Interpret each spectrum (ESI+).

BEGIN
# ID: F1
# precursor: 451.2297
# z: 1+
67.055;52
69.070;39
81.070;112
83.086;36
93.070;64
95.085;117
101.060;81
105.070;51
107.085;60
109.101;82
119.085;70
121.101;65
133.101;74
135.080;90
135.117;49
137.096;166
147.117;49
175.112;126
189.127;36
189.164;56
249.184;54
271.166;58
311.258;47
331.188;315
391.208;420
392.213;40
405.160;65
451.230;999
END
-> Ion C22H36NaO8+, likely [M+Na]+ of C22H36O8; structure open. Confidence 0.96. Retention 6.0 min.
Peaks:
  67.055 = C5H7+
  69.070 = C5H9+
  81.070 = C6H9+
  83.086 = C6H11+
  93.070 = C7H9+
  95.085 = C7H11+
  101.060 = C5H9O2+
  105.070 = C8H9+
  107.085 = C8H11+
  109.101 = C8H13+
  119.085 = C9H11+
  135.080 = C9H11O+
  135.117 = C10H15+
  137.096 = C9H13O+
  147.117 = C11H15+
  175.112 = C12H15O+
  189.127 = C13H17O+
  189.164 = C14H21+
  249.184 = C16H25O2+
  271.166 = C16H24NaO2+ (C6H12O6 lost)
  311.258 = C19H35O3+ (C3HNaO5 lost)
  331.188 = C18H28NaO4+ (C4H8O4 lost)
  391.208 = C20H32NaO6+ (C2H4O2 lost)
  451.230 = precursor

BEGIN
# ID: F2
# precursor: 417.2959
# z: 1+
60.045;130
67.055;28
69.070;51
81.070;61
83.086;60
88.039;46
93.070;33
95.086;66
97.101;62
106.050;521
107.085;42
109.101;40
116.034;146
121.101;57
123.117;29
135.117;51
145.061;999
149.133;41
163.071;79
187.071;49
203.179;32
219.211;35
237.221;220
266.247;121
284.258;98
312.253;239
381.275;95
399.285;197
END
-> Ion C21H41N2O6+, likely [M+H]+ of C21H40N2O6; structure open. Confidence 1.00. Retention 6.0 min.
Candidates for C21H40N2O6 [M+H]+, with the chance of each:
  CCCCCCCCCCCCCC(O)CC(=O)NCC(=O)NC(CO)C(=O)O (in silico) 0.15
  CC(C)CCCCCCCCCCC(O)CC(=O)NCC(=O)NC(CO)C(=O)O (in silico) 0.06
  none of these 0.79
Peaks:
  60.045 = C2H6NO+
  69.070 = C5H9+
  81.070 = C6H9+
  83.086 = C6H11+
  88.039 = C3H6NO2+
  95.086 = C7H11+
  97.101 = C7H13+
  106.050 = C3H8NO3+
  107.085 = C8H11+
  109.101 = C8H13+
  116.034 = C4H6NO3+
  135.117 = C10H15+
  145.061 = C5H9N2O3+
  149.133 = C11H17+
  163.071 = C5H11N2O4+
  187.071 = C7H11N2O4+
  237.221 = C16H29O+ (C5H12N2O5 lost)
  266.247 = C17H32NO+ (C4H9NO5 lost)
  284.258 = C17H34NO2+ (C4H7NO4 lost)
  312.253 = C18H34NO3+ (C3H7NO3 lost)
  381.275 = C21H37N2O4+ (2 H2O lost)
  399.285 = C21H39N2O5+ (H2O lost)

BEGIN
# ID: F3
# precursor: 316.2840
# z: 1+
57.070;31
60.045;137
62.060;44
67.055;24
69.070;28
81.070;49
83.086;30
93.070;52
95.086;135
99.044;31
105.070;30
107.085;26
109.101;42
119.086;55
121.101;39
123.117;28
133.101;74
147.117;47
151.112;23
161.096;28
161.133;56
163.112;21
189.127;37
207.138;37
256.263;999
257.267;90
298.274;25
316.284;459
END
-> Composition C18H38NO3+; not identified further. Confidence 0.98. Retention 6.0 min.
Peaks:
  60.045 = C2H6NO+
  62.060 = C2H8NO+
  81.070 = C6H9+
  93.070 = C7H9+
  95.086 = C7H11+
  109.101 = C8H13+
  119.086 = C9H11+ (C9H27NO3 lost)
  147.117 = C11H15+ (C7H23NO3 lost)
  161.133 = C12H17+ (C6H21NO3 lost)
  256.263 = C16H34NO+ (C2H4O2 lost)
  316.284 = precursor

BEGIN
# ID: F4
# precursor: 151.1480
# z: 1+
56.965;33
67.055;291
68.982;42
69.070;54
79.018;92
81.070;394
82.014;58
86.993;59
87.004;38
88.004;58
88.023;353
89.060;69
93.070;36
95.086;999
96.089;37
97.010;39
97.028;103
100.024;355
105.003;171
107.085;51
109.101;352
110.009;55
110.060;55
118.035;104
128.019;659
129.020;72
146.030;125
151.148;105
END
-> Composition C11H19+; not identified further. Confidence 1.00. Retention 5.9 min.
Peaks:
  67.055 = C5H7+ (C6H12 lost)
  69.070 = C5H9+ (C6H10 lost)
  81.070 = C6H9+ (C5H10 lost)
  95.086 = C7H11+ (C4H8 lost)
  107.085 = C8H11+ (C3H8 lost)
  109.101 = C8H13+ (C3H6 lost)
  151.148 = precursor

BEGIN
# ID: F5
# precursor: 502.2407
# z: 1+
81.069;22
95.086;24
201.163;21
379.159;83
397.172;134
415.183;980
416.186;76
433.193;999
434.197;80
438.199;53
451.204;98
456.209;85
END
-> Unknown. Retention 6.0 min.

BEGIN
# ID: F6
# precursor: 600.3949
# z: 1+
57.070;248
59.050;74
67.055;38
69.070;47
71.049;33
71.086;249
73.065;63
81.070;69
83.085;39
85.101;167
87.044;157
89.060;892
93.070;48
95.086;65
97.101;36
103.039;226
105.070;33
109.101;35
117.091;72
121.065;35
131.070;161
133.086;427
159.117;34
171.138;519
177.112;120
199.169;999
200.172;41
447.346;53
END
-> Ion C28H58NO12+, likely [M+NH4]+ of C28H54O12; structure open. Confidence 0.97. Retention 6.0 min.
Candidates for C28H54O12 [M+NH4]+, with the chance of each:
  CCCCCCCCCC(=O)OCCOCCOCCOCCOCCOCCOCCOCCOCC(=O)O 0.26
  CCCCCCCCCC(=O)OCCOC(=O)COCCOCCOCCOCCOCCOCCOCCO (in silico) 0.05
  none of these 0.69
Peaks:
  57.070 = C4H9+
  59.050 = C3H7O+
  69.070 = C5H9+
  71.086 = C5H11+
  73.065 = C4H9O+
  81.070 = C6H9+
  85.101 = C6H13+
  87.044 = C4H7O2+
  89.060 = C4H9O2+
  93.070 = C7H9+
  95.086 = C7H11+
  103.039 = C4H7O3+
  117.091 = C6H13O2+
  131.070 = C6H11O3+
  171.138 = C10H19O2+
  177.112 = C8H17O4+
  199.169 = C12H23O2+

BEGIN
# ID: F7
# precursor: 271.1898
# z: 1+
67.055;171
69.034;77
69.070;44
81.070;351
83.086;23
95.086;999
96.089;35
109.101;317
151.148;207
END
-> Ion C15H27O4+, likely [M+H]+ of C15H26O4; structure open. Confidence 0.90. Retention 5.9 min.
Peaks:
  67.055 = C5H7+
  69.034 = C4H5O+
  69.070 = C5H9+
  81.070 = C6H9+ (C9H18O4 lost)
  95.086 = C7H11+ (C8H16O4 lost)
  109.101 = C8H13+ (C7H14O4 lost)
  151.148 = C11H19+ (C4H8O4 lost)

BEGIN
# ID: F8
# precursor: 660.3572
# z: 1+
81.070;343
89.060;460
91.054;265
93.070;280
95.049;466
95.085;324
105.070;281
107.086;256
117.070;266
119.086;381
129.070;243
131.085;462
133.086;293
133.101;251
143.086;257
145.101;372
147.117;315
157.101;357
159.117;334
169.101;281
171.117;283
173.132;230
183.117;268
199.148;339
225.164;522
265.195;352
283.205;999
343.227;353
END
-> Ion C32H54NO13+, likely [M+NH4]+ of C32H50O13; structure open. Confidence 0.95. Retention 5.9 min.
Peaks:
  81.070 = C6H9+
  89.060 = C4H9O2+
  91.054 = C7H7+
  93.070 = C7H9+
  95.049 = C6H7O+
  95.085 = C7H11+
  105.070 = C8H9+
  107.086 = C8H11+
  117.070 = C9H9+
  119.086 = C9H11+
  129.070 = C10H9+
  131.085 = C10H11+
  143.086 = C11H11+
  145.101 = C11H13+
  147.117 = C11H15+
  157.101 = C12H13+
  159.117 = C12H15+
  169.101 = C13H13+
  171.117 = C13H15+
  173.132 = C13H17+
  183.117 = C14H15+
  199.148 = C15H19+
  225.164 = C17H21+
  265.195 = C20H25+
  283.205 = C20H27O+
  343.227 = C22H31O3+

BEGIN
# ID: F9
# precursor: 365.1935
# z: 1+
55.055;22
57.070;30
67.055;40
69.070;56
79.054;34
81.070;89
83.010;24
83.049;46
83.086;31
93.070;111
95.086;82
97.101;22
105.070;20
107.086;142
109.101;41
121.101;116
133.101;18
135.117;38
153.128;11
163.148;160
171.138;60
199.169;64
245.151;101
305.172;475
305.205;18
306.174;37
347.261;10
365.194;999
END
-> Ion C18H30NaO6+, likely [M+Na]+ of C18H30O6; structure open. Confidence 0.99. Retention 6.0 min.
Candidates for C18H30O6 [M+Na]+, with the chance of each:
  (5,9-diacetyloxycyclododecyl) acetate, CC(=O)OC1CCCC(OC(C)=O)CCCC(OC(C)=O)CCC1 0.36
  (1,1-diacetyloxy-2-ethenyldecyl) acetate, C=CC(CCCCCCCC)C(OC(C)=O)(OC(C)=O)OC(C)=O 0.05
  none of these 0.59
Peaks:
  55.055 = C4H7+
  57.070 = C4H9+
  67.055 = C5H7+
  69.070 = C5H9+
  79.054 = C6H7+
  81.070 = C6H9+
  83.010 = C2H4NaO2+
  83.049 = C5H7O+
  83.086 = C6H11+
  93.070 = C7H9+
  95.086 = C7H11+
  97.101 = C7H13+
  105.070 = C8H9+
  107.086 = C8H11+
  109.101 = C8H13+
  135.117 = C10H15+
  163.148 = C12H19+
  171.138 = C10H19O2+ (C8H11NaO4 lost)
  199.169 = C12H23O2+ (C6H7NaO4 lost)
  245.151 = C14H22NaO2+ (C4H8O4 lost)
  305.172 = C16H26NaO4+ (C2H4O2 lost)
  365.194 = precursor

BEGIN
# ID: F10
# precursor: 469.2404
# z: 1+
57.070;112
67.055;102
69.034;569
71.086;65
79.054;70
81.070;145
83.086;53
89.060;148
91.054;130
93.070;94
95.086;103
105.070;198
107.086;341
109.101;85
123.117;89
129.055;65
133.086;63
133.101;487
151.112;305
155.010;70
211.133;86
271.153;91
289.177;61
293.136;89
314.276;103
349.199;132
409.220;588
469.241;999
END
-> Ion C22H38NaO9+, likely [M+Na]+ of C22H38O9; structure open. Confidence 0.96. Retention 5.9 min.
Peaks:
  57.070 = C4H9+
  67.055 = C5H7+
  69.034 = C4H5O+
  71.086 = C5H11+
  79.054 = C6H7+
  81.070 = C6H9+
  83.086 = C6H11+
  89.060 = C4H9O2+
  91.054 = C7H7+
  93.070 = C7H9+
  95.086 = C7H11+
  105.070 = C8H9+
  107.086 = C8H11+
  109.101 = C8H13+
  123.117 = C9H15+
  129.055 = C6H9O3+
  151.112 = C10H15O+
  211.133 = C12H19O3+
  271.153 = C14H23O5+ (C8H15NaO4 lost)
  289.177 = C16H26NaO3+ (C6H12O6 lost)
  293.136 = C14H22NaO5+ (C8H16O4 lost)
  349.199 = C18H30NaO5+ (C4H8O4 lost)
  409.220 = C20H34NaO7+ (C2H4O2 lost)
  469.241 = precursor

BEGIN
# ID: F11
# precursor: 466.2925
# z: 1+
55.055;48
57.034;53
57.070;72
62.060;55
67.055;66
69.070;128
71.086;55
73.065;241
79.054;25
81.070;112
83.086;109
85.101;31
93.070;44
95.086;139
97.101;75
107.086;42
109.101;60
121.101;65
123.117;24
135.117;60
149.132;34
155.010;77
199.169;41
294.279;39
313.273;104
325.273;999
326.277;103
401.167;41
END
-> [M+H]+ of LPE 17:1, C22H44NO7P (rule-based lipid annotation). The chain is known only by its carbons and double bonds. Retention 6.0 min.
Peaks:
  55.055 = C4H7+
  57.034 = C3H5O+
  57.070 = C4H9+
  62.060 = C2H8NO+
  67.055 = C5H7+
  69.070 = C5H9+
  71.086 = C5H11+
  73.065 = C4H9O+
  81.070 = C6H9+
  83.086 = C6H11+
  93.070 = C7H9+
  95.086 = C7H11+
  97.101 = C7H13+
  107.086 = C8H11+
  109.101 = C8H13+
  135.117 = C10H15+
  155.010 = C3H8O5P+
  199.169 = C12H23O2+
  313.273 = C19H37O3+ (C3H8NO4P lost)
  325.273 = C20H37O3+ (C2H8NO4P lost)

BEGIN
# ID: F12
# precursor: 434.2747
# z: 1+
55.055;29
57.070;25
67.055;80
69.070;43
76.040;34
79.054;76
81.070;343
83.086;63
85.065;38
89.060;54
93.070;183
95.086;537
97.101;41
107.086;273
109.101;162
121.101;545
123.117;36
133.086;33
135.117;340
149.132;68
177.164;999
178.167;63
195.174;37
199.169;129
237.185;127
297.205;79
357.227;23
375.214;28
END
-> Ion C21H40NO8+, likely [M+NH4]+ of C21H36O8; structure open. Class: Carboxylic acids and derivatives. Confidence 1.00. Retention 5.9 min.
Peaks:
  67.055 = C5H7+
  69.070 = C5H9+
  79.054 = C6H7+
  81.070 = C6H9+
  83.086 = C6H11+
  89.060 = C4H9O2+
  93.070 = C7H9+
  95.086 = C7H11+
  97.101 = C7H13+
  107.086 = C8H11+
  109.101 = C8H13+
  135.117 = C10H15+
  149.132 = C11H17+
  177.164 = C13H21+
  199.169 = C12H23O2+
  237.185 = C15H25O2+ (C6H15NO6 lost)
  297.205 = C17H29O4+ (C4H11NO4 lost)

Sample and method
Sample origin: Homo sapiens
Instrument: Q Exactive
Study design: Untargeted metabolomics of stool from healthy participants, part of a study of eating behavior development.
This injection: material: stool; method: C18 RP-UHPLC, Q Exactive, positive mode; clinical group: healthy; extract: ethanol-water (9:1)
Project: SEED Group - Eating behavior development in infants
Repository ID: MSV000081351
